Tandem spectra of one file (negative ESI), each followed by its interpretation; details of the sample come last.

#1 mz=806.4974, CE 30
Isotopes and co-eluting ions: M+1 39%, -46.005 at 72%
strong (20-100%): 152.9962 [C3H6O5P-]; 255.2332 [C16H31O2-]; 391.2244 [C19H36O6P-]; 719.4569
medium (5-20%): 78.9592 [O3P-]; 81.0865; 238.7354
weak (0-5%): 117.1463
ID: [M-H]- of C44H74NO10P. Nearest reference: PS 38:6; the fit is partial. It comes off at 14.0 min.

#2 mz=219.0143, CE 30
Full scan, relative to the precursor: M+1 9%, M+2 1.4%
strong (20-100%): 57.0341 [C3H5O- loss of C4H2O7]; 71.0137 [C3H3O2- loss of C4H4O6]; 83.0136 [C4H3O2- loss of C3H4O6]; 85.0293 [C4H5O2- loss of C3H2O6]; 99.0087 [C4H3O3- loss of C3H4O5]; 111.0086 [C5H3O3- loss of C2H4O5]; 129.0191 [C5H5O4- loss of C2H2O4]
medium (5-20%): 68.9979 [C3HO2- loss of C4H6O6]; 72.9930 [C2HO3- loss of C5H6O5]; 73.0292 [C3H5O2- loss of C4H2O6]; 173.0092 [C6H5O6- loss of CH2O2]; 219.0135 [C7H7O8- precursor]
weak (0-5%): 52.9307
ID: The ion is C7H7O8-. It comes off at 13.5 min.

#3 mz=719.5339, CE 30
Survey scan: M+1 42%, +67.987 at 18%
strong (20-100%): 78.9588 [O3P-]; 168.0431 [C4H11NO4P-]; 659.5148 [C36H72N2O6P- loss of C2H4O2]
medium (5-20%): 180.8780; 649.3389; 680.5924
weak (0-5%): 70.9820; 139.0445
ID: Fragments are those of a sphingomyelin. Mass fits SM 32:1;O2, C37H75N2O6P, as [M+HCOO]-. It comes off at 13.8 min.

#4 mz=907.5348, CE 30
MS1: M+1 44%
strong (20-100%): 241.0109 [C6H10O8P-]; 281.2482 [C18H33O2-]; 417.2413 [C21H38O6P-]; 907.5291 [C49H80O13P- precursor]
medium (5-20%): 78.9589 [O3P-]; 141.1482; 152.9948 [C3H6O5P-]; 180.7885; 248.1113; 279.2354; 322.9240; 378.0547; 467.8007; 579.2862
ID: C49H80O13P-; most likely C49H81O13P as [M-H]-. No structure assigned. It comes off at 13.8 min.

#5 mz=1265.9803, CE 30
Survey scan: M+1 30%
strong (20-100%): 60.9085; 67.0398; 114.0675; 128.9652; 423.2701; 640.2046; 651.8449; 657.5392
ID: No confident match or formula. It comes off at 13.4 min.

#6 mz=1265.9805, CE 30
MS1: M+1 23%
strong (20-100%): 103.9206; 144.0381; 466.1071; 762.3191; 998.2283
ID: No confident match or formula. It comes off at 13.3 min.

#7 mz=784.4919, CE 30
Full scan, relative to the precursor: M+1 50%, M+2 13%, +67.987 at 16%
strong (20-100%): 109.0824; 277.2177 [C18H29O2-]; 283.2417; 327.2321 [C22H31O2-]; 398.2196; 760.3931
ID: C45H71NO8P-; most likely C45H72NO8P as [M-H]-. No structure assigned. It comes off at 13.5 min.

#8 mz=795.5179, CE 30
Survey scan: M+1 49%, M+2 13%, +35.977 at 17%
strong (20-100%): 281.2487 [C18H33O2-]; 303.2330 [C20H31O2-]
medium (5-20%): 67.9425; 114.1001; 393.8125
ID: Ion formula probably C44H76O10P-. It comes off at 13.8 min.

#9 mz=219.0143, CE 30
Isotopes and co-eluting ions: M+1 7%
strong (20-100%): 57.0341 [C3H5O- loss of C4H2O7]; 71.0137 [C3H3O2- loss of C4H4O6]; 83.0137 [C4H3O2- loss of C3H4O6]; 85.0294 [C4H5O2- loss of C3H2O6]; 99.0088 [C4H3O3- loss of C3H4O5]; 111.0088 [C5H3O3- loss of C2H4O5]; 129.0194 [C5H5O4- loss of C2H2O4]
medium (5-20%): 68.9979 [C3HO2- loss of C4H6O6]; 72.9930 [C2HO3- loss of C5H6O5]; 73.0293 [C3H5O2- loss of C4H2O6]; 173.0085 [C6H5O6- loss of CH2O2]; 212.9666
weak (0-5%): 97.8942
ID: The ion is C7H7O8-. It comes off at 13.8 min.

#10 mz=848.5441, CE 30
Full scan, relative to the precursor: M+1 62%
strong (20-100%): 253.2173 [C16H29O2-]; 327.2333 [C22H31O2-]; 788.5163
medium (5-20%): 168.0429 [C4H11NO4P-]; 224.0670; 248.2083; 279.2320 [C18H31O2-]; 283.2424 [C21H31-]; 301.2165 [C20H29O2-]; 303.2340; 313.2337; 746.7194
weak (0-5%): 382.3294; 582.1577
ID: [M+HCOO]- of PC 38:7, C46H78NO8P. It comes off at 13.7 min.

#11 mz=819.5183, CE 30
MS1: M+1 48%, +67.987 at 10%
strong (20-100%): 281.2484 [C18H33O2-]
medium (5-20%): 279.2321 [C18H31O2-]; 327.2329 [C22H31O2-]; 819.5114 [C46H76O10P- precursor]
weak (0-5%): 134.8299; 220.0499; 313.2596; 430.3551; 550.2269; 681.5707
ID: C46H76O10P-; most likely C46H77O10P as [M-H]-. No structure assigned. It comes off at 13.3 min.

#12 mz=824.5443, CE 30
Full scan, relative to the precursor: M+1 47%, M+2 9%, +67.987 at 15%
strong (20-100%): 277.2168 [C18H29O2-]; 279.2328 [C18H31O2-]; 764.5206 [C43H75NO8P- loss of C2H4O2]
weak (0-5%): 55.9155; 62.0131; 78.9589; 88.9625; 168.0430; 177.8662; 211.8989; 224.0676; 307.1807
ID: Lipid: PC 18:2_18:3 (C44H78NO8P, [M+HCOO]-). It comes off at 13.8 min.

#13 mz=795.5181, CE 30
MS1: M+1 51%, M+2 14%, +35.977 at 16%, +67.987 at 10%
strong (20-100%): 279.2333 [C18H31O2-]; 281.2491 [C18H33O2-]; 303.2319 [C20H31O2-]; 305.2485 [C20H33O2-]; 795.5118 [C44H76O10P- precursor]
medium (5-20%): 55.0326; 130.0492; 293.1977 [C14H29O6-]; 297.7503; 298.9024; 466.2530
ID: Ion formula probably C44H76O10P-. It comes off at 13.5 min.

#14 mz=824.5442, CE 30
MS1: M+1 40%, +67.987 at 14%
strong (20-100%): 277.2173 [C18H29O2-]; 279.2330 [C18H31O2-]; 764.5227 [C43H75NO8P- loss of C2H4O2]
weak (0-5%): 168.0429; 201.0651; 277.2480; 279.2044; 403.2086; 411.1283; 512.8634; 628.4974; 761.3536; 766.5900; 818.0408
ID: PC 18:2_18:3, C44H78NO8P, [M+HCOO]-; phosphatidylcholine by its class-specific fragments. It comes off at 14.0 min.

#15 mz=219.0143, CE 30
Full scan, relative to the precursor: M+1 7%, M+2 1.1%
strong (20-100%): 57.0342 [C3H5O- loss of C4H2O7]; 71.0137 [C3H3O2- loss of C4H4O6]; 73.0293 [C3H5O2- loss of C4H2O6]; 83.0137 [C4H3O2- loss of C3H4O6]; 85.0294 [C4H5O2- loss of C3H2O6]; 99.0087 [C4H3O3- loss of C3H4O5]; 111.0086 [C5H3O3- loss of C2H4O5]; 129.0191 [C5H5O4- loss of C2H2O4]; 173.0088 [C6H5O6- loss of CH2O2]
medium (5-20%): 67.0187 [C4H3O- loss of C3H4O7]; 68.9978 [C3HO2- loss of C4H6O6]; 72.9930 [C2HO3- loss of C5H6O5]; 133.9906; 158.8931
ID: The ion is C7H7O8-. It comes off at 13.3 min.

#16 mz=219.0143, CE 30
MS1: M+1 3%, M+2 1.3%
strong (20-100%): 57.0342 [C3H5O- loss of C4H2O7]; 71.0137 [C3H3O2- loss of C4H4O6]; 83.0137 [C4H3O2- loss of C3H4O6]; 85.0293 [C4H5O2- loss of C3H2O6]; 99.0089 [C4H3O3- loss of C3H4O5]; 111.0086 [C5H3O3- loss of C2H4O5]; 129.0192 [C5H5O4- loss of C2H2O4]
medium (5-20%): 67.0186 [C4H3O- loss of C3H4O7]; 68.9980 [C3HO2- loss of C4H6O6]; 73.0292 [C3H5O2- loss of C4H2O6]; 159.8925; 173.0096 [C6H5O6- loss of CH2O2]; 210.0551; 219.0117
ID: The ion is C7H7O8-. It comes off at 13.7 min.

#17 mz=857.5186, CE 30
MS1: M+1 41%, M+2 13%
strong (20-100%): 152.9959 [C3H6O5P-]; 241.0119 [C6H10O8P-]; 277.2174 [C18H29O2-]; 281.2474 [C18H33O2-]; 391.2851 [C24H39O4-]; 528.1207; 591.0770; 835.7155; 857.5122 [C45H78O13P- precursor]
medium (5-20%): 74.1085
ID: Head-group and chain ions give phosphatidylinositol: PI 18:1_18:3, C45H79O13P, [M-H]-. Double-bond positions are not determined. It comes off at 13.4 min.

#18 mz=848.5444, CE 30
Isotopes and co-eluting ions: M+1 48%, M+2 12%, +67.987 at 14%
strong (20-100%): 277.2168 [C18H29O2-]; 279.2326 [C18H31O2-]; 301.2173 [C20H29O2-]; 303.2324 [C20H31O2-]; 788.5181
medium (5-20%): 127.0736; 154.8670; 168.0411; 227.9262; 552.9081; 591.8713; 605.8854
ID: [M+HCOO]- of PC 38:7, C46H78NO8P (rule-based lipid annotation). It comes off at 13.5 min.

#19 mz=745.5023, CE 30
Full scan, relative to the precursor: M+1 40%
strong (20-100%): 253.2170 [C16H29O2-]; 281.2483 [C18H33O2-]
medium (5-20%): 745.5006 [C40H74O10P- precursor]
weak (0-5%): 123.1196; 152.9957; 253.1893; 253.1957; 253.2440; 279.2351; 281.2801; 296.8984; 691.3493; 705.2209
ID: Lipid: PG 16:1_18:1 (C40H75O10P, [M-H]-). It comes off at 13.6 min.

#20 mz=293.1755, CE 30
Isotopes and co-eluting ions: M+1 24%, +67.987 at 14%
strong (20-100%): 193.1591 [C13H21O- loss of C4H4O3]; 220.1469 [C14H20O2-•]; 221.1545 [C14H21O2- loss of C3H4O2]; 236.1053 [C13H16O4-•]; 293.1768 [C17H25O4- precursor]
medium (5-20%): 192.1156 [C12H16O2-•]; 233.0089; 249.1871
weak (0-5%): 55.0040; 90.9783; 151.9380; 165.9185; 221.1330
ID: The ion is C17H25O4-. It comes off at 13.6 min.

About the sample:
MS platform: Thermo Q Exactive Orbitrap
Preparation in this study: Heart tissue (15 mg) extracted with 90% isopropanol, dried, reconstituted in acetonitrile/isopropanol/water with Splash Lipidomix standards. C18 reversed-phase UHPLC, Q Exactive Orbitrap, data-dependent MS/MS, positive and negative mode in separate runs.
Method: negative mode
Run type: pooled QC
Sample metadata: chromatography: Reversed phase; Imtakt Cadenza CD-C18 (150 x 2.1mm, 3um); treatment: Control Diet; sample source: Heart
Project: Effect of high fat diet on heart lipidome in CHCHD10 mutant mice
